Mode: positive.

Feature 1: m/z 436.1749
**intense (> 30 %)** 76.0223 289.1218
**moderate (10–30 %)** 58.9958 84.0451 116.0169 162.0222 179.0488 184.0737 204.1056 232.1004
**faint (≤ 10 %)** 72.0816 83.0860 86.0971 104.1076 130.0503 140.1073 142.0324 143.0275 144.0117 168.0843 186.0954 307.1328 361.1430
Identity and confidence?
Ion C17H30N3O8S+, likely [M+H]+ of C17H29N3O8S; structure open. Likely class: Carboxylic acids and derivatives. Estimated probability 0.93. Observed at 141 s.
Ranked candidates for C17H29N3O8S [M+H]+: CCCC(O)C(CC=O)SCC(NC(=O)CCC(N)C(=O)O)C(=O)NCC(=O)O (0.30); CCCCCC(O)C(=O)NC(CCC(=O)NC(CS)C(=O)NCC(=O)O)C(=O)O (in silico) (0.03); not listed (0.67)
Peak assignments: 58.9958: C2H3S+; 72.0816: C4H10N+; 76.0223: C2H6NS+; 83.0860: C6H11+; 84.0451: C4H6NO+; 86.0971: C5H12N+; 104.1076: C5H14NO+; 116.0169: C4H6NOS+; 130.0503: C5H8NO3+; 140.1073: C8H14NO+; 142.0324: C6H8NOS+; 143.0275: C5H7N2OS+; 144.0117: C5H6NO2S+; 162.0222: C5H8NO3S+; 168.0843: C9H14NS+; 179.0488: C5H11N2O3S+; 184.0737: C9H12O4+•; 186.0954: C9H16NOS+; 204.1056: C9H18NO2S+; 307.1328: C12H23N2O5S+; 361.1430: C15H25N2O6S+

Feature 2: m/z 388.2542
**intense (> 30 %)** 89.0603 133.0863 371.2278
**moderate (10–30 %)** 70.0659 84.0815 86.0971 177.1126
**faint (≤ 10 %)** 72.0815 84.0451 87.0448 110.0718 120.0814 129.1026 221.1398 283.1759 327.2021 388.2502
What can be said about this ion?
The ion is C16H38NO9+. Likely class: Organooxygen compounds. Estimated probability 0.99. Observed at 134 s.
Peak assignments: 87.0448: C4H7O2+; 89.0603: C4H9O2+; 133.0863: C6H13O3+; 177.1126: C8H17O4+; 283.1759: C12H27O7+; 327.2021: C14H31O8+

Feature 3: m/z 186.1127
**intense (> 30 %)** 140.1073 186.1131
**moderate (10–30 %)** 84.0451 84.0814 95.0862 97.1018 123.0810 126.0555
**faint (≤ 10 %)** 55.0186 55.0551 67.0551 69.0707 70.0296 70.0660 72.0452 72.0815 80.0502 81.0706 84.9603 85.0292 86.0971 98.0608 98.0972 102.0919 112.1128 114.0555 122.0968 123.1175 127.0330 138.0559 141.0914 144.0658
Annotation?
Best ion formula, uncertain: C9H16NO3+. Estimated probability 0.88. Observed at 141 s.
Peak assignments: 55.0186: C3H3O+; 55.0551: C4H7+; 67.0551: C5H7+; 69.0707: C5H9+; 70.0296: C3H4NO+; 70.0660: C4H8N+; 72.0452: C3H6NO+; 72.0815: C4H10N+; 80.0502: C5H6N+; 81.0706: C6H9+; 84.0451: C4H6NO+; 84.0814: C5H10N+; 85.0292: C4H5O2+; 86.0971: C5H12N+; 95.0862: C7H11+; 97.1018: C7H13+; 98.0608: C5H8NO+; 98.0972: C6H12N+; 102.0919: C5H12NO+; 112.1128: C7H14N+; 114.0555: C5H8NO2+; 122.0968: C8H12N+; 123.0810: C8H11O+; 126.0555: C6H8NO2+; 138.0559: C7H8NO2+; 140.1073: C8H14NO+; 141.0914: C8H13O2+; 144.0658: C6H10NO3+; 186.1131: C9H16NO3+ (precursor)

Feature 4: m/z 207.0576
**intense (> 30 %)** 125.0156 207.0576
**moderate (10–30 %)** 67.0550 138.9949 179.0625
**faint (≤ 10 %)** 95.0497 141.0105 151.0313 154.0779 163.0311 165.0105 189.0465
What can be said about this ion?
The ion is C12H12ClO+. Estimated probability 0.99. Observed at 140 s.
Ranked candidates: 2-(2-chlorophenyl)-2-hydroxycyclohexan-1-one, O=C1CCCCC1(O)c1ccccc1Cl as [M+H-H2O]+ (0.22); 2-(4-chlorophenyl)cyclohex-2-en-1-one, O=C1CCCC=C1c1ccc(Cl)cc1 as [M+H]+ (0.04); 2-[(2-chlorophenyl)methylidene]cyclopentan-1-one, O=C1CCCC1=Cc1ccccc1Cl as [M+H]+ (0.04); not listed (0.70)
Peak assignments: 67.0550: C5H7+; 95.0497: C6H7O+; 125.0156: C7H6Cl+; 138.9949: C7H4ClO+; 141.0105: C7H6ClO+; 151.0313: C9H8Cl+; 163.0311: C10H8Cl+; 165.0105: C9H6ClO+; 179.0625: C11H12Cl+; 189.0465: C12H10Cl+; 207.0576: C12H12ClO+ (precursor)

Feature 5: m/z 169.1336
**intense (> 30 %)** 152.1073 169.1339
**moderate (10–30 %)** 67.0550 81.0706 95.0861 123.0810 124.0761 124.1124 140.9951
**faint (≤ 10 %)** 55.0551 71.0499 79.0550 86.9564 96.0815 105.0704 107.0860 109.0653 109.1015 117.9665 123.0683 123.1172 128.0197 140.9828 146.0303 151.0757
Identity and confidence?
Best ion formula, uncertain: C9H17N2O+. Estimated probability 0.87. Observed at 121 s.
Peak assignments: 55.0551: C4H7+; 67.0550: C5H7+; 71.0499: C4H7O+; 79.0550: C6H7+; 81.0706: C6H9+; 95.0861: C7H11+; 96.0815: C6H10N+; 105.0704: C8H9+; 107.0860: C8H11+; 109.0653: C7H9O+; 109.1015: C8H13+; 123.0810: C8H11O+; 124.0761: C7H10NO+; 124.1124: C8H14N+; 152.1073: C9H14NO+; 169.1339: C9H17N2O+ (precursor)

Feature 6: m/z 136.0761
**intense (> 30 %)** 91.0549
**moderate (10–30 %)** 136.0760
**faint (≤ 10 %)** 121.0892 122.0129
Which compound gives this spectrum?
The ion is C8H10NO+. Likely class: Benzene and substituted derivatives. Estimated probability 1.00. Observed at 128 s.
Peak assignments: 91.0549: C7H7+; 136.0760: C8H10NO+ (precursor)

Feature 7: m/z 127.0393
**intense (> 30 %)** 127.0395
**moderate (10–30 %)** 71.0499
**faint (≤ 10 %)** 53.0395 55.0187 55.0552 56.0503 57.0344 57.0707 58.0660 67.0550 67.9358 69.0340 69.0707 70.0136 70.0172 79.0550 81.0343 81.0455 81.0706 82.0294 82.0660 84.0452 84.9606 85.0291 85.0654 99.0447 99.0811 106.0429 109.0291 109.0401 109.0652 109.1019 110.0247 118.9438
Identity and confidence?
The ion is C6H7O3+. Estimated probability 1.00. Observed at 131 s.
Peak assignments: 53.0395: C4H5+; 55.0187: C3H3O+; 55.0552: C4H7+; 57.0344: C3H5O+; 69.0340: C4H5O+; 71.0499: C4H7O+; 81.0343: C5H5O+; 85.0291: C4H5O2+; 99.0447: C5H7O2+; 109.0291: C6H5O2+; 127.0395: C6H7O3+ (precursor)

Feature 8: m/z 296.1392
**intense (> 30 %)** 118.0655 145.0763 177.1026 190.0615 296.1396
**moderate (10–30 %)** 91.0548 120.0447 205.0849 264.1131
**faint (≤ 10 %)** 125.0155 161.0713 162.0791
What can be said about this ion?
Best ion formula, uncertain: C17H18N3O2+. This ion alone may not settle the call. Estimated probability 0.58. Observed at 140 s.
Peak assignments: 91.0548: C7H7+; 118.0655: C8H8N+; 120.0447: C7H6NO+; 145.0763: C9H9N2+; 161.0713: C9H9N2O+; 177.1026: C10H13N2O+; 190.0615: C9H8N3O2+; 205.0849: C10H11N3O2+•; 296.1396: C17H18N3O2+ (precursor)

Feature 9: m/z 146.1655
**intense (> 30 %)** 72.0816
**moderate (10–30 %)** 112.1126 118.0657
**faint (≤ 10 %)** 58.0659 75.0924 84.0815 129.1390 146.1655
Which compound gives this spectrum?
[M+H]+ of spermidine (C7H19N3); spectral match. C(CCCN)NCCCN. Compound class: Organic nitrogen compounds > Organonitrogen compounds. Observed at 126 s.
Peak assignments: 58.0659: C3H8N+; 72.0816: C4H10N+ (*CCCCN); 75.0924: C3H11N2+; 129.1390: C7H17N2+; 146.1655: C7H20N3+ (precursor)

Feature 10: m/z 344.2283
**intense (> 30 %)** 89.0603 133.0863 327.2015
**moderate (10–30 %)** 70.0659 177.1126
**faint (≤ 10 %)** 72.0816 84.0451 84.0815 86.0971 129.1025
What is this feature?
Best structure, with high confidence: heptaethylene glycol, OCCOCCOCCOCCOCCOCCOCCO (C14H30O8, [M+NH4]+). Likely class: Organooxygen compounds. Estimated probability 0.94. Observed at 131 s.
Ranked candidates for C14H30O8 [M+NH4]+: heptaethylene glycol, OCCOCCOCCOCCOCCOCCOCCO (0.94); not listed (0.06)
Peak assignments: 89.0603: C4H9O2+ (*CCOCCO); 133.0863: C6H13O3+ (*CCOCCOCCO); 177.1126: C8H17O4+ (*CCOCCOCCOCCO)

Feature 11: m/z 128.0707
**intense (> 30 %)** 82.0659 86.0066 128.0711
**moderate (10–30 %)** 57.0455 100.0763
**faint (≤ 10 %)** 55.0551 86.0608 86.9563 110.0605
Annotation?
The ion is C6H10NO2+. Estimated probability 1.00. Observed at 114 s.
Peak assignments: 55.0551: C4H7+; 82.0659: C5H8N+; 86.0608: C4H8NO+; 100.0763: C5H10NO+; 110.0605: C6H8NO+; 128.0711: C6H10NO2+ (precursor)

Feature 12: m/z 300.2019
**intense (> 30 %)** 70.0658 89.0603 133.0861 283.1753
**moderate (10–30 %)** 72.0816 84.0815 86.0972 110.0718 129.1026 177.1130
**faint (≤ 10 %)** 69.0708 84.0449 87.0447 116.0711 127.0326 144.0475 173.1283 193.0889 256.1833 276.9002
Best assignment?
The ion is C12H30NO7+. Likely class: Organooxygen compounds. Estimated probability 1.00. Observed at 125 s.
Peak assignments: 69.0708: C5H9+; 87.0447: C4H7O2+; 89.0603: C4H9O2+; 133.0861: C6H13O3+

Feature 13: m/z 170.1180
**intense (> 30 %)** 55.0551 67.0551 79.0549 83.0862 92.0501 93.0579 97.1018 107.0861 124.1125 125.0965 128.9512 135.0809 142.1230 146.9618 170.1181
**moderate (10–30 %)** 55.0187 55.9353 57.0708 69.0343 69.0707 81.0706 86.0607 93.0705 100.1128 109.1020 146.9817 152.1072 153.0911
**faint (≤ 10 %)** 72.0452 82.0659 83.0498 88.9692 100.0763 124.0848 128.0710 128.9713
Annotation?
The ion is C9H16NO2+. Estimated probability 1.00. Observed at 138 s.
Peak assignments: 55.0187: C3H3O+; 55.0551: C4H7+; 57.0708: C4H9+; 67.0551: C5H7+; 69.0343: C4H5O+; 69.0707: C5H9+; 72.0452: C3H6NO+; 79.0549: C6H7+; 81.0706: C6H9+; 82.0659: C5H8N+; 83.0498: C5H7O+; 83.0862: C6H11+; 86.0607: C4H8NO+; 92.0501: C6H6N+; 93.0579: C6H7N+•; 93.0705: C7H9+; 97.1018: C7H13+; 100.0763: C5H10NO+; 100.1128: C6H14N+; 107.0861: C8H11+; 109.1020: C8H13+; 124.1125: C8H14N+; 125.0965: C8H13O+; 128.0710: C6H10NO2+; 135.0809: C9H11O+; 142.1230: C8H16NO+; 152.1072: C9H14NO+; 153.0911: C9H13O2+; 170.1181: C9H16NO2+ (precursor)

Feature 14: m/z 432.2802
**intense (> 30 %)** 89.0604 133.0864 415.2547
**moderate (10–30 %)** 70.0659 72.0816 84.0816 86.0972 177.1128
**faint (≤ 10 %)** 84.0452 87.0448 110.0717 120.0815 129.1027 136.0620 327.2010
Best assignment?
The ion is C18H42NO10+. Likely class: Organooxygen compounds. Estimated probability 1.00. Observed at 136 s.
Peak assignments: 87.0448: C4H7O2+; 89.0604: C4H9O2+; 133.0864: C6H13O3+; 177.1128: C8H17O4+; 415.2547: C18H39O10+

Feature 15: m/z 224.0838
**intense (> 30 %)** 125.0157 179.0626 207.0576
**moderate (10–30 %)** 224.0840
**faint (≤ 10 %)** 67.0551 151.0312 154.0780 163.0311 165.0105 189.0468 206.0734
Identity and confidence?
Neutral formula C12H14ClNO ([M+H]+); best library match Norketamine, SMILES NC1(c2ccccc2Cl)CCCCC1=O. Belongs to Benzenoids / Benzene and substituted derivatives. Observed at 136 s.
Peak assignments: 67.0551: C5H7+; 125.0157: C7H6Cl+ chlorobenzyl; 151.0312: C9H8Cl+; 163.0311: C10H8Cl+; 165.0105: C9H6ClO+; 179.0626: C11H12Cl+; 189.0468: C12H10Cl+; 206.0734: C12H13ClN+; 207.0576: C12H12ClO+; 224.0840: C12H15ClNO+ (precursor)

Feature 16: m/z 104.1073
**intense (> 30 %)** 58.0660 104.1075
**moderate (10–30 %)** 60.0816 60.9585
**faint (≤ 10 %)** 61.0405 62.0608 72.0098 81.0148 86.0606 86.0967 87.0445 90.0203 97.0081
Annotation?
The ion is C5H14NO+. Likely class: Organonitrogen compounds. Estimated probability 0.98. Observed at 112 s.
Peak assignments: 58.0660: C3H8N+; 60.0816: C3H10N+; 62.0608: C2H8NO+; 86.0967: C5H12N+; 104.1075: C5H14NO+ (precursor)

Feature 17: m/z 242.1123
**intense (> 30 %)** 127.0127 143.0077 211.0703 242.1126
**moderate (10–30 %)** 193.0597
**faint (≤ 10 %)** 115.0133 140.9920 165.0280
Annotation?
No annotation. Observed at 141 s.

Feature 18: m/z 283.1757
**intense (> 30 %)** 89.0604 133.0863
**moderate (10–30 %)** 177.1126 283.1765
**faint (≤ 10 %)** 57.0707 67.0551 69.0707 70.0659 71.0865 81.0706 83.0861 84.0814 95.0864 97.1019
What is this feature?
C12H26O7, [M+H]+: Hexaethylene glycol or an isomer (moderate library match). OCCOCCOCCOCCOCCOCCO. Compound class: Organic oxygen compounds / Organooxygen compounds. Observed at 130 s.
Peak assignments: 89.0604: C4H9O2+; 133.0863: C6H13O3+; 177.1126: C8H17O4+; 283.1765: C12H27O7+ (precursor)

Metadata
Organism or sample type: Mus musculus
Instrument: Q Exactive Plus
Run details: treatment: influenza A virus infection; latitude and longitude as deposited: 35.19 N, 97.44 W; extract: methanol-water then dichloromethane-methanol; health: influenza; method: C8 reverse phase, positive polarity, ddMS2, Q Exactive Plus; material: lung tissue
Data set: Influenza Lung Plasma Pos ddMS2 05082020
